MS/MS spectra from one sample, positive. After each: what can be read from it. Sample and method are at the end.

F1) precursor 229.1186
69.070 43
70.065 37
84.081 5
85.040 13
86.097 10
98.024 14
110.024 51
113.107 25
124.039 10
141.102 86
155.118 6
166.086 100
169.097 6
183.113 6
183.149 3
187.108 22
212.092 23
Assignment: Composition C10H17N2O4+; not identified further. Likely class: Carboxylic acids and derivatives. Confidence 1.00. Eluted at 34 s.
Peak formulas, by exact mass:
212.092 C10H14NO4+ loss of NH3
187.108 C8H15N2O3+ loss of C2H2O
183.113 C9H15N2O2+ loss of CH2O2
169.097 C8H13N2O2+ loss of C2H4O2
166.086 C9H12NO2+ loss of CH5NO2
155.118 C8H15N2O+ loss of C2H2O3
141.102 C7H13N2O+ loss of C3H4O3
124.039 C6H6NO2+ loss of C4H11NO2
113.107 C6H13N2+ loss of C4H4O4
110.024 C5H4NO2+ loss of C5H13NO2
98.024 C4H4NO2+ loss of C6H13NO2
86.097 C5H12N+ loss of C5H5NO4
85.040 C3H5N2O+ loss of C7H12O3
84.081 C5H10N+ loss of C5H7NO4
70.065 C4H8N+ loss of C6H9NO4
69.070 C5H9+ loss of C5H8N2O4

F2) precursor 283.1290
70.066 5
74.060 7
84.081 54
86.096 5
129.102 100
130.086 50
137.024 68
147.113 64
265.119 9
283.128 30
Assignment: Ion C13H19N2O5+, likely [M+H]+ of C13H18N2O5; structure open. Confidence 0.99. Eluted at 35 s.
Chance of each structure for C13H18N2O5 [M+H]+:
6-amino-2-[(2,3-dihydroxybenzoyl)amino]hexanoic acid, NCCCCC(NC(=O)c1cccc(O)c1O)C(=O)O: 0.31
2-amino-6-[(2,3-dihydroxybenzoyl)amino]hexanoic acid, NC(CCCCNC(=O)c1cccc(O)c1O)C(=O)O: 0.03
NCCCCC(NC(=O)c1ccc(O)cc1O)C(=O)O (in silico): 0.03
none of these: 0.63
Peak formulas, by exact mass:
283.128 C13H19N2O5+ (precursor)
265.119 C13H17N2O4+ loss of H2O
147.113 C6H15N2O2+ loss of C7H4O3
137.024 C7H5O3+ loss of C6H14N2O2
130.086 C6H12NO2+ loss of C7H7NO3
129.102 C6H13N2O+ loss of C7H6O4
86.096 C5H12N+ loss of C8H7NO5
84.081 C5H10N+ loss of C8H9NO5
74.060 C3H8NO+
70.066 C4H8N+

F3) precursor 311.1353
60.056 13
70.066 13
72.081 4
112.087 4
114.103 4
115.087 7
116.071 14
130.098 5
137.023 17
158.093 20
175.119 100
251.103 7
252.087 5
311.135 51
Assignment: Ion C13H19N4O5+, likely [M+H]+ of C13H18N4O5; structure open. Likely class: Carboxylic acids and derivatives. Confidence 0.99. Eluted at 42 s.
Peak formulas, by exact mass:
311.135 C13H19N4O5+ (precursor)
252.087 C12H14NO5+ loss of CH5N3
251.103 C12H15N2O4+ loss of CH4N2O
175.119 C6H15N4O2+ loss of C7H4O3
158.093 C6H12N3O2+ loss of C7H7NO3
137.023 C7H5O3+ loss of C6H14N4O2
130.098 C5H12N3O+ loss of C8H7NO4
116.071 C5H10NO2+ loss of C8H9N3O3
115.087 C5H11N2O+ loss of C8H8N2O4
112.087 C5H10N3+ loss of C8H9NO5
70.066 C4H8N+

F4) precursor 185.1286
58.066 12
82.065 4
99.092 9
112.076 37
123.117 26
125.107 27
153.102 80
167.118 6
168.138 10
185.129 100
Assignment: Composition C9H17N2O2+; not identified further. Confidence 0.99. Eluted at 23 s.
Peak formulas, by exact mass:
185.129 C9H17N2O2+ (precursor)
167.118 C9H15N2O+ loss of H2O
153.102 C8H13N2O+ loss of CH4O
125.107 C7H13N2+ loss of C2H4O2
112.076 C6H10NO+ loss of C3H7NO
99.092 C5H11N2+ loss of C4H6O2
82.065 C5H8N+ loss of C4H9NO2
58.066 C3H8N+ loss of C6H9NO2

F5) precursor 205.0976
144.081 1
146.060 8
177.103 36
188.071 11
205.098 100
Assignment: Composition C11H13N2O2+; not identified further. Confidence 1.00. Eluted at 70 s.
Peak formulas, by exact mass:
205.098 C11H13N2O2+ (precursor)
188.071 C11H10NO2+ loss of NH3
177.103 C10H13N2O+ loss of CO
146.060 C9H8NO+ loss of C2H5NO

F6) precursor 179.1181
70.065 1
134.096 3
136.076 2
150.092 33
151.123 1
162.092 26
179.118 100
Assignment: Composition C10H15N2O+; not identified further. Confidence 1.00. Eluted at 44 s.
Peak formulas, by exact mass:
179.118 C10H15N2O+ (precursor)
162.092 C10H12NO+ loss of NH3
150.092 C9H12NO+ loss of CH3N
136.076 C8H10NO+ loss of C2H5N
134.096 C9H12N+ loss of CH3NO

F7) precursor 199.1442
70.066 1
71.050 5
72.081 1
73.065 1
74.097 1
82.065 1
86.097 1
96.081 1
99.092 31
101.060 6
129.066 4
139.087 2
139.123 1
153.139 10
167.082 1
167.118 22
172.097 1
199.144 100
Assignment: Composition C10H19N2O2+; not identified further. Confidence 0.99. Eluted at 38 s.
Peak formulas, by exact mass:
199.144 C10H19N2O2+ (precursor)
167.118 C9H15N2O+ loss of CH4O
153.139 C9H17N2+ loss of CH2O2
139.087 C7H11N2O+ loss of C3H8O
129.066 C5H9N2O2+ loss of C5H10
101.060 C5H9O2+ loss of C5H10N2
99.092 C5H11N2+ loss of C5H8O2
73.065 C4H9O+ loss of C6H10N2O
71.050 C4H7O+ loss of C6H12N2O

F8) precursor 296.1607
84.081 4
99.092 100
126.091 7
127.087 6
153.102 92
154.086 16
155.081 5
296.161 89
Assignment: Tentative composition C14H22N3O4+. Confidence 0.59. Eluted at 39 s.
Peak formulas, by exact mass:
296.161 C14H22N3O4+ (precursor)
155.081 C7H11N2O2+ loss of C7H11NO2
154.086 C8H12NO2+ loss of C6H10N2O2
153.102 C8H13N2O+ loss of C6H9NO3
127.087 C6H11N2O+ loss of C8H11NO3
126.091 C7H12NO+ loss of C7H10N2O3
99.092 C5H11N2+ loss of C9H11NO4
84.081 C5H10N+

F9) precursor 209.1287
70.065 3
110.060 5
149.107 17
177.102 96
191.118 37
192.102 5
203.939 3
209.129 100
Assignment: Composition C11H17N2O2+; not identified further. Confidence 0.99. Eluted at 55 s.
Peak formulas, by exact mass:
209.129 C11H17N2O2+ (precursor)
192.102 C11H14NO2+ loss of NH3
191.118 C11H15N2O+ loss of H2O
177.102 C10H13N2O+ loss of CH4O
149.107 C9H13N2+ loss of C2H4O2
110.060 C6H8NO+ loss of C5H9NO

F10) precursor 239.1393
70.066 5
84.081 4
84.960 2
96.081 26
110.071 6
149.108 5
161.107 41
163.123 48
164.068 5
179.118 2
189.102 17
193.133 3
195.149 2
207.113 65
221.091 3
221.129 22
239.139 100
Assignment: Ion C12H19N2O3+, likely [M+H]+ of C12H18N2O3; structure open. Confidence 0.87. Eluted at 38 s.
Peak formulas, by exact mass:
239.139 C12H19N2O3+ (precursor)
221.129 C12H17N2O2+ loss of H2O
207.113 C11H15N2O2+ loss of CH4O
193.133 C11H17N2O+ loss of CH2O2
189.102 C11H13N2O+ loss of CH6O2
163.123 C10H15N2+ loss of C2H4O3
161.107 C10H13N2+ loss of C2H6O3
149.108 C9H13N2+ loss of C3H6O3
96.081 C6H10N+ loss of C6H9NO3
84.081 C5H10N+ loss of C7H9NO3
70.066 C4H8N+ loss of C8H11NO3

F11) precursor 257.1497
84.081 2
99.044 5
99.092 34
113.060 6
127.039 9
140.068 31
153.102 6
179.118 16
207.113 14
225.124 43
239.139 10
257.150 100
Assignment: Composition C12H21N2O4+; not identified further. Confidence 0.99. Eluted at 49 s.
Peak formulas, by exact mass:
257.150 C12H21N2O4+ (precursor)
239.139 C12H19N2O3+ loss of H2O
225.124 C11H17N2O3+ loss of CH4O
207.113 C11H15N2O2+ loss of CH6O2
179.118 C10H15N2O+ loss of C2H6O3
153.102 C8H13N2O+ loss of C4H8O3
127.039 C6H7O3+ loss of C6H14N2O
113.060 C6H9O2+ loss of C6H12N2O2
99.092 C5H11N2+ loss of C7H10O4
99.044 C5H7O2+ loss of C7H14N2O2

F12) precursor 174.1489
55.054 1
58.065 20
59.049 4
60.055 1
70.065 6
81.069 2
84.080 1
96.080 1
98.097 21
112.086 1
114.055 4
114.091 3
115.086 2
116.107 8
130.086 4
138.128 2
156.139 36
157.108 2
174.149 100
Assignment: Composition C9H20NO2+; not identified further. Confidence 1.00. Eluted at 19 s.
Peak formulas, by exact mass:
174.149 C9H20NO2+ (precursor)
156.139 C9H18NO+ loss of H2O
138.128 C9H16N+ loss of 2 H2O
130.086 C6H12NO2+ loss of C3H8
116.107 C6H14NO+ loss of C3H6O
114.091 C6H12NO+ loss of C3H8O
98.097 C6H12N+ loss of C3H8O2
81.069 C6H9+ loss of C3H11NO2
70.065 C4H8N+ loss of C5H12O2
59.049 C3H7O+ loss of C6H13NO
58.065 C3H8N+ loss of C6H12O2

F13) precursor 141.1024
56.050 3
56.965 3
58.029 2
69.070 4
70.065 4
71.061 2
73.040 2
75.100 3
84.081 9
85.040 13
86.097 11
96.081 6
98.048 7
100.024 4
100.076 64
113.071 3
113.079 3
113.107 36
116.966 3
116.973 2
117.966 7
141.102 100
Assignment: Composition C7H13N2O+; not identified further. May be an in-source fragment. Confidence 0.98. Eluted at 37 s.
Peak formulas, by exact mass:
141.102 C7H13N2O+ (precursor)
113.107 C6H13N2+ loss of CO
113.071 C5H9N2O+ loss of C2H4
100.076 C5H10NO+ loss of C2H3N
96.081 C6H10N+ loss of CH3NO
86.097 C5H12N+ loss of C2HNO
85.040 C3H5N2O+ loss of C4H8
84.081 C5H10N+ loss of C2H3NO
70.065 C4H8N+ loss of C3H5NO
69.070 C5H9+ loss of C2H4N2O
56.050 C3H6N+ loss of C4H7NO

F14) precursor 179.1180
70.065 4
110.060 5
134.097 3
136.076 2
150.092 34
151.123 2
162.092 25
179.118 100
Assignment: Composition C10H15N2O+; not identified further. Confidence 1.00. Eluted at 24 s.
Peak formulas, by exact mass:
179.118 C10H15N2O+ (precursor)
162.092 C10H12NO+ loss of NH3
151.123 C9H15N2+ loss of CO
150.092 C9H12NO+ loss of CH3N
136.076 C8H10NO+ loss of C2H5N
134.097 C9H12N+ loss of CH3NO
110.060 C6H8NO+ loss of C4H7N
70.065 C4H8N+ loss of C6H7NO

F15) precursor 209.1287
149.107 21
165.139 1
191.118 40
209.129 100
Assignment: Composition C11H17N2O2+; not identified further. Confidence 0.99. Eluted at 34 s.
Peak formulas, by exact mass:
209.129 C11H17N2O2+ (precursor)
191.118 C11H15N2O+ loss of H2O
149.107 C9H13N2+ loss of C2H4O2

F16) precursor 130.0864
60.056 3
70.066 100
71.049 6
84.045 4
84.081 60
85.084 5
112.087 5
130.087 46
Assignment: Ion C6H12NO2+, likely [M+H]+ of C6H11NO2; structure open. Confidence 0.87. Eluted at 17 s.
Peak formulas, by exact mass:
130.087 C6H12NO2+ (precursor)
84.081 C5H10N+ loss of CH2O2
71.049 C4H7O+ loss of C2H5NO
70.066 C4H8N+ loss of C2H4O2

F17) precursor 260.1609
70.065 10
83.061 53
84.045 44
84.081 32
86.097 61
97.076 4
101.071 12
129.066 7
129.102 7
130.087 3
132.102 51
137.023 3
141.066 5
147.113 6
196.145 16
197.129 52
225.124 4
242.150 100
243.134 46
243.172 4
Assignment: Ion C11H22N3O4+, likely [M+H]+ of C11H21N3O4; structure open. Likely class: Carboxylic acids and derivatives. Confidence 0.97. Eluted at 35 s.
Chance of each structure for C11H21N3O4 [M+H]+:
Gln-Ile, CCC(C)C(NC(=O)C(N)CCC(N)=O)C(=O)O: 0.10
Gln-Leu, CC(C)CC(NC(=O)C(N)CCC(N)=O)C(=O)O: 0.06
none of these: 0.84
Peak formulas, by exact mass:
243.134 C11H19N2O4+ loss of NH3
242.150 C11H20N3O3+ loss of H2O
197.129 C10H17N2O2+ loss of CH5NO2
196.145 C10H18N3O+ loss of CH2O2 + H2O
147.113 C6H15N2O2+ loss of C5H7NO2
141.066 C6H9N2O2+ loss of C5H13NO2
132.102 C6H14NO2+ loss of C5H8N2O2
129.102 C6H13N2O+ loss of C5H9NO3
129.066 C5H9N2O2+ loss of C6H13NO2
101.071 C4H9N2O+ loss of C7H13NO3
97.076 C5H9N2+ loss of C6H13NO4
86.097 C5H12N+ loss of C6H10N2O4
84.081 C5H10N+ loss of C6H12N2O4
84.045 C4H6NO+ loss of C7H16N2O3
83.061 C4H7N2+ loss of C7H15NO4
70.065 C4H8N+ loss of C7H14N2O4

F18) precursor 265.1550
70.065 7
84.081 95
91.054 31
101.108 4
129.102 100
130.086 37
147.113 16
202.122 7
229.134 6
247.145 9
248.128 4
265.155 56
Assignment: Ion C14H21N2O3+, likely [M+H]+ of C14H20N2O3; structure open. Likely class: Carboxylic acids and derivatives. Confidence 0.98. Eluted at 58 s.
Chance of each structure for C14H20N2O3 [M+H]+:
6-amino-2-[(2-phenylacetyl)amino]hexanoic acid, NCCCCC(NC(=O)Cc1ccccc1)C(=O)O (in silico): 0.12
none of these: 0.88
Peak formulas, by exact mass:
265.155 C14H21N2O3+ (precursor)
248.128 C14H18NO3+ loss of NH3
247.145 C14H19N2O2+ loss of H2O
229.134 C14H17N2O+ loss of 2 H2O
202.122 C13H16NO+ loss of CH5NO2
147.113 C6H15N2O2+ loss of C8H6O
130.086 C6H12NO2+ loss of C8H9NO
129.102 C6H13N2O+ loss of C8H8O2
91.054 C7H7+ loss of C7H14N2O3
84.081 C5H10N+ loss of C9H11NO3
70.065 C4H8N+ loss of C10H13NO3

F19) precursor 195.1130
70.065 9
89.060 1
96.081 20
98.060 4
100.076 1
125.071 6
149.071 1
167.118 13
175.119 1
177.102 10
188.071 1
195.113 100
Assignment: Composition C10H15N2O2+; not identified further. Confidence 0.99. Eluted at 32 s.
Peak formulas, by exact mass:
195.113 C10H15N2O2+ (precursor)
177.102 C10H13N2O+ loss of H2O
167.118 C9H15N2O+ loss of CO
125.071 C6H9N2O+ loss of C4H6O
100.076 C5H10NO+ loss of C5H5NO
98.060 C5H8NO+ loss of C5H7NO
96.081 C6H10N+ loss of C4H5NO2
70.065 C4H8N+ loss of C6H7NO2

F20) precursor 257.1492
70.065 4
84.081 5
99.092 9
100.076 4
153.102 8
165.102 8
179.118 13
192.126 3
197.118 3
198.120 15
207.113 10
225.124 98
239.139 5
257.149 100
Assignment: Composition C12H21N2O4+; not identified further. Confidence 0.94. Eluted at 28 s.
Peak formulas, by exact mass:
257.149 C12H21N2O4+ (precursor)
239.139 C12H19N2O3+ loss of H2O
225.124 C11H17N2O3+ loss of CH4O
207.113 C11H15N2O2+ loss of CH6O2
179.118 C10H15N2O+ loss of C2H6O3
165.102 C9H13N2O+ loss of C3H8O3
153.102 C8H13N2O+ loss of C4H8O3
99.092 C5H11N2+ loss of C7H10O4
84.081 C5H10N+ loss of C7H11NO4

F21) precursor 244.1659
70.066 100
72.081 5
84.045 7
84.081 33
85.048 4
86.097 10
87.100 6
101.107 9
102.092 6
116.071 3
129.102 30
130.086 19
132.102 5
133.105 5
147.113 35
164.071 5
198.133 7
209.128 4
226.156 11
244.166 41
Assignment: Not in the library, but it fragments like isoleucyl-lysine (CCC(C)C(N)C(=O)NC(CCCCN)C(=O)O) offset by -16.0313 = -CH4. That gives C11H21N3O3 ([M+H]+). The link is tentative. Eluted at 41 s.
Peak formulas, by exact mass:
244.166 C11H22N3O3+ (precursor)
226.156 C11H20N3O2+ loss of H2O
147.113 C6H15N2O2+ loss of C5H7NO
132.102 C6H14NO2+ loss of C5H8N2O
130.086 C6H12NO2+ loss of C5H10N2O
129.102 C6H13N2O+ loss of C5H9NO2
116.071 C5H10NO2+ loss of C6H12N2O
101.107 C5H13N2+ loss of C6H9NO3
86.097 C5H12N+ loss of C6H10N2O3
84.081 C5H10N+ loss of C6H12N2O3
84.045 C4H6NO+ loss of C7H16N2O2
72.081 C4H10N+ loss of C7H12N2O3
70.066 C4H8N+ loss of C7H14N2O3

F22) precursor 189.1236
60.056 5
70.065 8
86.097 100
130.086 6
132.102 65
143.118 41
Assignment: Level 3: related to the [M+H]+ ion of Gly-Val, CC(C)C(NC(=O)CN)C(=O)O, with +CH2 (+14.0157 Da). Ion C8H17N2O3+, neutral C8H16N2O3. Probably one more CH2 (methylated form or homolog); the site is not known. Eluted at 37 s.
Peak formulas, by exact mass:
143.118 C7H15N2O+ loss of CH2O2
132.102 C6H14NO2+ loss of C2H3NO
130.086 C6H12NO2+ loss of C2H5NO
86.097 C5H12N+ loss of C3H5NO3
70.065 C4H8N+ loss of C4H9NO3

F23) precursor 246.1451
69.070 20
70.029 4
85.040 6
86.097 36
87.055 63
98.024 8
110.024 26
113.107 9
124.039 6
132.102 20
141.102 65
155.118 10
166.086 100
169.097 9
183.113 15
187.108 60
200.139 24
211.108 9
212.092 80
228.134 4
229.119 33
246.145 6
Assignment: Ion C10H20N3O4+, likely [M+H]+ of C10H19N3O4; structure open. Likely class: Carboxylic acids and derivatives. Confidence 1.00. Eluted at 36 s.
Chance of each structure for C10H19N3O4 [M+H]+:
Asparaginyl-Isoleucine, CCC(C)C(NC(=O)C(N)CC(N)=O)C(=O)O: 0.18
Asn-Leu, CC(C)CC(NC(=O)C(N)CC(N)=O)C(=O)O: 0.04
none of these: 0.78
Peak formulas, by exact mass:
246.145 C10H20N3O4+ (precursor)
229.119 C10H17N2O4+ loss of NH3
228.134 C10H18N3O3+ loss of H2O
211.108 C10H15N2O3+ loss of H2O + NH3
200.139 C9H18N3O2+ loss of CH2O2
187.108 C8H15N2O3+ loss of C2H5NO
183.113 C9H15N2O2+ loss of CH5NO2
169.097 C8H13N2O2+ loss of C2H7NO2
166.086 C9H12NO2+ loss of CH8N2O2
155.118 C8H15N2O+ loss of C2H5NO3
141.102 C7H13N2O+ loss of C3H7NO3
132.102 C6H14NO2+ loss of C4H6N2O2
124.039 C6H6NO2+ loss of C4H14N2O2
113.107 C6H13N2+ loss of C4H7NO4
110.024 C5H4NO2+ loss of C5H16N2O2
98.024 C4H4NO2+ loss of C6H16N2O2
87.055 C3H7N2O+ loss of C7H13NO3
86.097 C5H12N+ loss of C5H8N2O4
85.040 C3H5N2O+ loss of C7H15NO3
70.029 C3H4NO+ loss of C7H16N2O3
69.070 C5H9+ loss of C5H11N3O4

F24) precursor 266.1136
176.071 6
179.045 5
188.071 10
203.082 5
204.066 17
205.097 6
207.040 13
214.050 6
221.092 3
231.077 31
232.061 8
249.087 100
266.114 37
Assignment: Composition C12H16N3O4+; not identified further. Confidence 0.98. Eluted at 30 s.
Peak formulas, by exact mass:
266.114 C12H16N3O4+ (precursor)
249.087 C12H13N2O4+ loss of NH3
231.077 C12H11N2O3+ loss of H2O + NH3
207.040 C9H7N2O4+ loss of C3H9N
205.097 C11H13N2O2+ loss of CH3NO2
204.066 C11H10NO3+ loss of CH6N2O
203.082 C11H11N2O2+ loss of CH5NO2
188.071 C11H10NO2+ loss of CH6N2O2
179.045 C8H7N2O3+ loss of C4H9NO
176.071 C10H10NO2+ loss of C2H6N2O2

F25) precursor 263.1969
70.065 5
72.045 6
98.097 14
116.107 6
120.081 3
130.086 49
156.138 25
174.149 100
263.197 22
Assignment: Ion C12H27N2O4+, likely [M+H]+ of C12H26N2O4; structure open. Confidence 0.98. Eluted at 36 s.
Peak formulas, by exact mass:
263.197 C12H27N2O4+ (precursor)
174.149 C9H20NO2+ loss of C3H7NO2
156.138 C9H18NO+ loss of C3H9NO3
130.086 C6H12NO2+ loss of C6H15NO2
116.107 C6H14NO+ loss of C6H13NO3
98.097 C6H12N+ loss of C6H15NO4
72.045 C3H6NO+ loss of C9H21NO3
70.065 C4H8N+ loss of C8H19NO4

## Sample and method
Study organism: Bacteria
Mass spectrometer: Q Exactive
Strain: JB182
Dataset: Cheese culture extracts 20190516
Accession: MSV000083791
